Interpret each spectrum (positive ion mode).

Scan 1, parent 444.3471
DOMINANT (50-100%)	444.3469 [C28H46NO3+ (precursor)]
MAJOR (15-50%)	119.0855 [C9H11+] 237.2086
MINOR (4-15%)	79.0546 [C6H7+] 81.0698 [C6H9+] 91.0543 [C7H7+] 93.0697 [C7H9+] 95.0852 [C7H11+] 105.0699 [C8H9+] 107.0855 [C8H11+] 117.0692 [C9H9+] 131.0856 135.0801 [C9H11O+] 145.1010 303.9254 426.3367 [C28H44NO2+ loss of H2O] 427.3394 428.3499
TRACE (0-4%)	96.0812 [C6H10N+] 121.1012 133.1011 143.0854 [C11H11+] 228.2024 238.2146 304.2605 346.2751 [C22H36NO2+ loss of C6H10O] 408.3253 [C28H42NO+ loss of 2 H2O] 430.3659
-> Composition C28H46NO3+; not identified further. Retention time: 8.7 min.

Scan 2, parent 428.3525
DOMINANT (50-100%)	428.3523 [C28H46NO2+ (precursor)]
MINOR (4-15%)	79.0541 [C6H7+] 81.0697 [C6H9+] 91.0541 [C7H7+] 93.0700 [C7H9+] 95.0859 [C7H11+] 105.0695 [C8H9+] 107.0854 [C8H11+] 117.0706 [C9H9+] 119.0854 [C9H11+] 131.0854 410.3423 [C28H44NO+ loss of H2O] 412.3566 426.3361
-> Likely formula C28H45NO2 ([M+H]+, ion C28H46NO2+). Retention time: 8.8 min.

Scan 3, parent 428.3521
DOMINANT (50-100%)	428.3522 [C28H46NO2+ (precursor)]
MINOR (4-15%)	79.0544 [C6H7+] 81.0698 [C6H9+] 91.0546 [C7H7+] 93.0697 [C7H9+] 95.0853 [C7H11+] 105.0698 [C8H9+] 107.0855 [C8H11+] 117.0699 [C9H9+] 119.0853 [C9H11+] 121.1008 129.0699 [C10H9+] 131.0858 133.1015 145.1011 394.3459 410.3406 [C28H44NO+ loss of H2O] 411.3435 412.3571 426.3350
TRACE (0-4%)	230.1906 [C16H24N+]
-> Composition C28H46NO2+; not identified further. Retention time: 8.8 min.

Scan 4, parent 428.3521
DOMINANT (50-100%)	428.3517 [C28H46NO2+ (precursor)]
MINOR (4-15%)	79.0542 [C6H7+] 91.0543 [C7H7+] 93.0699 [C7H9+] 105.0701 [C8H9+] 131.0852 410.3415 [C28H44NO+ loss of H2O]
TRACE (0-4%)	67.0543 [C5H7+] 70.0649 [C4H8N+] 77.0381 [C6H5+] 81.0698 [C6H9+] 84.0808 [C5H10N+] 95.0856 [C7H11+] 96.0806 [C6H10N+] 107.0856 [C8H11+] 117.0700 [C9H9+] 119.0854 [C9H11+] 121.1007 129.0694 [C10H9+] 133.1008 143.0849 [C11H11+] 145.1014 147.1158 [C11H15+] 157.1012 [C12H13+] 159.1163 [C12H15+] 411.3446 412.3519 426.3362
-> Likely formula C28H45NO2 ([M+H]+, ion C28H46NO2+). Retention time: 9.1 min.

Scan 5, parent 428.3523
DOMINANT (50-100%)	428.3524 [C28H46NO2+ (precursor)]
MINOR (4-15%)	79.0544 [C6H7+] 91.0543 [C7H7+] 93.0699 [C7H9+] 105.0700 [C8H9+] 410.3419 [C28H44NO+ loss of H2O]
TRACE (0-4%)	67.0545 [C5H7+] 70.0648 [C4H8N+] 77.0380 [C6H5+] 81.0698 [C6H9+] 94.0664 95.0858 [C7H11+] 96.0813 [C6H10N+] 107.0855 [C8H11+] 109.1011 [C8H13+] 117.0701 [C9H9+] 119.0854 [C9H11+] 121.1009 129.0697 [C10H9+] 131.0854 133.1006 136.1116 [C9H14N+] 143.0852 [C11H11+] 145.1010 157.1004 [C12H13+] 159.1166 [C12H15+] 171.1160 [C13H15+] 411.3459
-> Likely formula C28H45NO2 ([M+H]+, ion C28H46NO2+). Retention time: 9.1 min.

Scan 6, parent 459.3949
DOMINANT (50-100%)	459.3940 [C29H51N2O2+ (precursor)]
MAJOR (15-50%)	119.0854 [C9H11+]
MINOR (4-15%)	81.0702 [C6H9+] 91.0541 [C7H7+] 93.0698 [C7H9+] 107.0854 [C8H11+] 135.0801 [C9H11O+] 281.1387 414.3740 [C28H48NO+ loss of CH3NO] 415.2110 441.3840 [C29H49N2O+ loss of H2O]
TRACE (0-4%)	79.0543 [C6H7+] 95.0858 [C7H11+] 105.0697 [C8H9+] 120.0886 131.0856
-> Formula only (level 4): C29H50N2O2, [M+H]+. Retention time: 9.1 min.

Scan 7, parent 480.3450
DOMINANT (50-100%)	104.1070 [C5H14NO+] 480.3444 [C24H51NO6P+ (precursor)]
MAJOR (15-50%)	124.9995 [C2H6O4P+] 184.0734 [C5H15NO4P+]
MINOR (4-15%)	86.0965 [C5H12N+] 105.1100 166.0635 [C5H13NO3P+] 272.2950 [C17H38NO+] 341.3047 [C21H41O3+] 478.3294
-> Likely formula C24H50NO6P ([M+H]+, ion C24H51NO6P+). Likely class: Glycerophospholipids. Retention time: 9.1 min.

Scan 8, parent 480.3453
DOMINANT (50-100%)	104.1070 [C5H14NO+] 480.3443 [C24H51NO6P+ (precursor)]
MAJOR (15-50%)	124.9998 [C2H6O4P+] 184.0733 [C5H15NO4P+]
MINOR (4-15%)	86.0969 [C5H12N+] 166.0627 [C5H13NO3P+] 272.2943 [C17H38NO+] 341.3056 [C21H41O3+] 478.3286
-> Composition C24H51NO6P+; not identified further. Likely class: Glycerophospholipids. Retention time: 9.1 min.

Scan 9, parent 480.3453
DOMINANT (50-100%)	104.1071 [C5H14NO+] 480.3451 [C24H51NO6P+ (precursor)]
MAJOR (15-50%)	124.9997 [C2H6O4P+] 184.0732 [C5H15NO4P+]
MINOR (4-15%)	86.0965 [C5H12N+] 105.1101 272.2954 [C17H38NO+] 341.3048 [C21H41O3+] 478.3312
-> Composition C24H51NO6P+; not identified further. Likely class: Glycerophospholipids. Retention time: 9.2 min.

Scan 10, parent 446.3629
DOMINANT (50-100%)	428.3522 [C28H46NO2+ loss of H2O]
MAJOR (15-50%)	429.3555
MINOR (4-15%)	79.0545 [C6H7+] 91.0544 [C7H7+] 93.0696 [C7H9+] 95.0850 [C7H11+] 105.0697 [C8H9+] 107.0856 [C8H11+] 117.0694 [C9H9+] 119.0860 [C9H11+] 131.0844 237.2078 410.3419 [C28H44NO+ loss of 2 H2O] 430.3620
-> Likely formula C28H47NO3 ([M+H]+, ion C28H48NO3+). Retention time: 9.2 min.

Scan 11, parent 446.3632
DOMINANT (50-100%)	428.3527 [C28H46NO2+ loss of H2O]
MAJOR (15-50%)	429.3559
MINOR (4-15%)	79.0541 [C6H7+] 91.0542 [C7H7+] 93.0699 [C7H9+] 105.0702 [C8H9+] 119.0852 [C9H11+] 131.0863 410.3424 [C28H44NO+ loss of 2 H2O] 430.3633
-> Likely formula C28H47NO3 ([M+H]+, ion C28H48NO3+). Retention time: 9.2 min.

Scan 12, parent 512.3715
DOMINANT (50-100%)	104.1071 [C5H14NO+] 512.3708 [C25H55NO7P+ (precursor)]
MAJOR (15-50%)	124.9996 [C2H6O4P+] 184.0730 [C5H15NO4P+] 509.4099 510.4134
MINOR (4-15%)	86.0970 [C5H12N+] 105.1104 166.0622 [C5H13NO3P+]
-> Likely formula C25H54NO7P ([M+H]+, ion C25H55NO7P+). Likely class: Glycerophospholipids. Retention time: 9.4 min.
Structure candidates for C25H54NO7P [M+H]+, most likely first: 1-O-(2-methoxyhexadecyl)-glycerol-3-phosphocholine, CCCCCCCCCCCCCCC(COCC(O)COP(=O)([O-])OCC[N+](C)(C)C)OC (47%); something else (53%)

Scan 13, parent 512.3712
DOMINANT (50-100%)	104.1069 [C5H14NO+] 512.3710 [C25H55NO7P+ (precursor)]
MAJOR (15-50%)	86.0964 [C5H12N+] 124.9997 [C2H6O4P+] 184.0733 [C5H15NO4P+] 509.4105 510.4132
MINOR (4-15%)	166.0618 [C5H13NO3P+]
-> Likely formula C25H54NO7P ([M+H]+, ion C25H55NO7P+). Likely class: Glycerophospholipids. Retention time: 9.5 min.
Structure candidates for C25H54NO7P [M+H]+, most likely first: 1-O-(2-methoxyhexadecyl)-glycerol-3-phosphocholine, CCCCCCCCCCCCCCC(COCC(O)COP(=O)([O-])OCC[N+](C)(C)C)OC (47%); something else (53%)

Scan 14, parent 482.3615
DOMINANT (50-100%)	104.1070 [C5H14NO+] 482.3600 [C24H53NO6P+ (precursor)]
MAJOR (15-50%)	86.0964 [C5H12N+] 124.9996 [C2H6O4P+] 184.0732 [C5H15NO4P+] 313.2742
MINOR (4-15%)	166.0625 [C5H13NO3P+] 339.2888 341.3054
-> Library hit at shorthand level: LPC O-16:0 | C24H52NO6P | [M+H]+. The spectrum gives chain length, not branching or attachment site. Class: ether lysophosphatidylcholine. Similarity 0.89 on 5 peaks. Retention time: 9.9 min.

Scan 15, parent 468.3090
DOMINANT (50-100%)	327.2893 [C20H39O3+]
MAJOR (15-50%)	328.2928
MINOR (4-15%)	91.0541 [C7H7+] 95.0857 [C7H11+] 109.1016 [C8H13+]
-> Level 3: LPE 17:0 | C22H46NO7P | [M+H]+. Retention time: 10.0 min.

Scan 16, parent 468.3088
DOMINANT (50-100%)	327.2893 [C20H39O3+]
MAJOR (15-50%)	328.2927
MINOR (4-15%)	95.0854 [C7H11+]
-> Fragments are those of a lysophosphatidylethanolamine. Mass fits LPE 17:0, C22H46NO7P, as [M+H]+. Retention time: 10.1 min.

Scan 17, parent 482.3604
DOMINANT (50-100%)	104.1070 [C5H14NO+] 482.3604 [C24H53NO6P+ (precursor)]
MAJOR (15-50%)	86.0965 [C5H12N+] 124.9999 [C2H6O4P+] 184.0733 [C5H15NO4P+]
MINOR (4-15%)	105.1102 166.0626 [C5H13NO3P+]
-> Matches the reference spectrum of LPC O-16:0: C24H52NO6P, ion [M+H]+. Branching and the place of the chain on the backbone are not determined. (ether lysophosphatidylcholine). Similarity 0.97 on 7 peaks. Retention time: 10.1 min.

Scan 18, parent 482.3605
DOMINANT (50-100%)	104.1070 [C5H14NO+] 482.3602 [C24H53NO6P+ (precursor)]
MAJOR (15-50%)	86.0965 [C5H12N+] 124.9997 [C2H6O4P+] 184.0732 [C5H15NO4P+]
MINOR (4-15%)	105.1104 166.0628 [C5H13NO3P+]
-> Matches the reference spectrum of LPC O-16:0: C24H52NO6P, ion [M+H]+. Belongs to ether lysophosphatidylcholine. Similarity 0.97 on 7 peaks. Retention time: 10.2 min.

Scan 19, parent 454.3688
DOMINANT (50-100%)	436.3578 [C30H46NO+ loss of H2O]
MAJOR (15-50%)	437.3611
MINOR (4-15%)	79.0546 [C6H7+] 81.0698 [C6H9+] 91.0546 [C7H7+] 93.0703 [C7H9+] 95.0857 [C7H11+] 105.0702 [C8H9+] 107.0856 [C8H11+] 117.0703 [C9H9+] 119.0854 [C9H11+] 131.0859 143.0850 [C11H11+] 454.3677 [C30H48NO2+ (precursor)]
-> Composition C30H48NO2+; not identified further. Retention time: 10.4 min.
Structure candidates for C30H47NO2 [M+H]+, most likely first: CCCCCC1CC2C3NCCCC3CC34C(O)C5C=CC6CC5(C)CC(O)(C6)C3CC24C1 (14%); CCCCC(C)CC(O)C=CC1C(O)CC2C=C(CCCCCNCc3ccccc3)CC21 (3%); something else (83%)

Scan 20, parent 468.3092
DOMINANT (50-100%)	327.2892 [C20H39O3+]
MAJOR (15-50%)	296.2943 [C19H38NO+] 328.2927 450.2988 [C22H45NO6P+ loss of H2O] 468.3080 [C22H47NO7P+ (precursor)]
MINOR (4-15%)	95.0856 [C7H11+] 407.2545 [C20H40O6P+ loss of C2H7NO] 451.2992
-> Lipid: LPE 17:0 (C22H46NO7P, [M+H]+). The spectrum gives chain length, not branching or attachment site. Retention time: 10.7 min.

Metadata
Source: Leucetta (sponge)
Extract: dichloromethane-methanol (1:1)
Method: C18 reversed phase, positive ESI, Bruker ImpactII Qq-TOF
Setting: Solomon Islands
Material: frozen sponge tissue
Dataset: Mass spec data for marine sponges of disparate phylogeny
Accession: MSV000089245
